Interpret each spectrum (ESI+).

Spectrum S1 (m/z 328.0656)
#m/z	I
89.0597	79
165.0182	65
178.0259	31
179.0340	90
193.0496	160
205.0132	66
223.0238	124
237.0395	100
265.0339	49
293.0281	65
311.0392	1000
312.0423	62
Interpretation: Ion C13H14NO9+, likely [M+NH4]+ of C13H10O9; structure open. Elutes at 115 s.
Assigned peaks: 89.0597 = C4H9O2+ | 165.0182 = C8H5O4+ | 179.0340 = C9H7O4+ | 193.0496 = C10H9O4+ | 223.0238 = C10H7O6+ | 237.0395 = C11H9O6+ | 265.0339 = C12H9O7+ | 293.0281 = C13H9O8+ | 311.0392 = C13H11O9+

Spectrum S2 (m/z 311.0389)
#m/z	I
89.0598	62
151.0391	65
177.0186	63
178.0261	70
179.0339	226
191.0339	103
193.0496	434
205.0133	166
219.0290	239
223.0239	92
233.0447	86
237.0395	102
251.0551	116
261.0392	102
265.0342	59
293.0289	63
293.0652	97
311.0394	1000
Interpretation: Ion formula C13H11O9+; adduct and structure open. Elutes at 115 s.
Assigned peaks: 151.0391 = C8H7O3+ | 177.0186 = C9H5O4+ | 178.0261 = C9H6O4+• | 179.0339 = C9H7O4+ | 191.0339 = C10H7O4+ | 193.0496 = C10H9O4+ | 219.0290 = C11H7O5+ | 223.0239 = C10H7O6+ | 233.0447 = C12H9O5+ | 237.0395 = C11H9O6+ | 265.0342 = C12H9O7+ | 293.0289 = C13H9O8+ | 311.0394 = C13H11O9+ precursor

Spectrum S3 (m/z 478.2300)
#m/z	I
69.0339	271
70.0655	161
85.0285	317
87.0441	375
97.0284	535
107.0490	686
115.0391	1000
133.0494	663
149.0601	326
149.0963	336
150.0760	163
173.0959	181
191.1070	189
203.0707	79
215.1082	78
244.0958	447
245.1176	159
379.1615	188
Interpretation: Ion formula C21H36NO11+; adduct and structure open. Elutes at 115 s.
Assigned peaks: 69.0339 = C4H5O+ | 85.0285 = C4H5O2+ | 87.0441 = C4H7O2+ | 97.0284 = C5H5O2+ | 107.0490 = C7H7O+ | 115.0391 = C5H7O3+ | 133.0494 = C5H9O4+ | 149.0601 = C9H9O2+ | 149.0963 = C10H13O+ | 150.0760 = C5H12NO4+ | 173.0959 = C12H13O+ | 191.1070 = C12H15O2+ | 203.0707 = C12H11O3+ | 244.0958 = C14H14NO3+ | 245.1176 = C15H17O3+ | 379.1615 = C16H27O10+

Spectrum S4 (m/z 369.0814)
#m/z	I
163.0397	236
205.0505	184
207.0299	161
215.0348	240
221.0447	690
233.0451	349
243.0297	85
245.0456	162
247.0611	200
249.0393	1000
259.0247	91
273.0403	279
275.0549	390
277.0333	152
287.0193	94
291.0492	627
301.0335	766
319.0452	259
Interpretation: Ion C16H17O10+, likely [M+H]+ of C16H16O10; structure open. Elutes at 118 s.
Assigned peaks: 163.0397 = C9H7O3+ | 205.0505 = C11H9O4+ | 207.0299 = C10H7O5+ | 215.0348 = C12H7O4+ | 221.0447 = C11H9O5+ | 233.0451 = C12H9O5+ | 243.0297 = C13H7O5+ | 245.0456 = C13H9O5+ | 247.0611 = C13H11O5+ | 249.0393 = C12H9O6+ | 259.0247 = C13H7O6+ | 273.0403 = C14H9O6+ | 275.0549 = C14H11O6+ | 277.0333 = C13H9O7+ | 291.0492 = C14H11O7+ | 301.0335 = C15H9O7+ | 319.0452 = C15H11O8+

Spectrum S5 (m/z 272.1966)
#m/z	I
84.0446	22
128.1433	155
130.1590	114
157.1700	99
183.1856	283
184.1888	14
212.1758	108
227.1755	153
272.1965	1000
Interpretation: Ion formula probably C13H26N3O3+. Elutes at 117 s.
Assigned peaks: 84.0446 = C4H6NO+ | 128.1433 = C8H18N+ | 130.1590 = C8H20N+ | 157.1700 = C9H21N2+ | 183.1856 = C11H23N2+ | 212.1758 = C11H22N3O+ | 227.1755 = C12H23N2O2+ | 272.1965 = C13H26N3O3+ precursor

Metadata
Source given for the study: environmental samples
Mass spectrometer: Q Exactive
Preparation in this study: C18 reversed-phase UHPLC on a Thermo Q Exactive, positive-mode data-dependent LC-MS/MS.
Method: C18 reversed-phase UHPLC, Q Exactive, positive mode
Study: EMP 500 Metabolomics
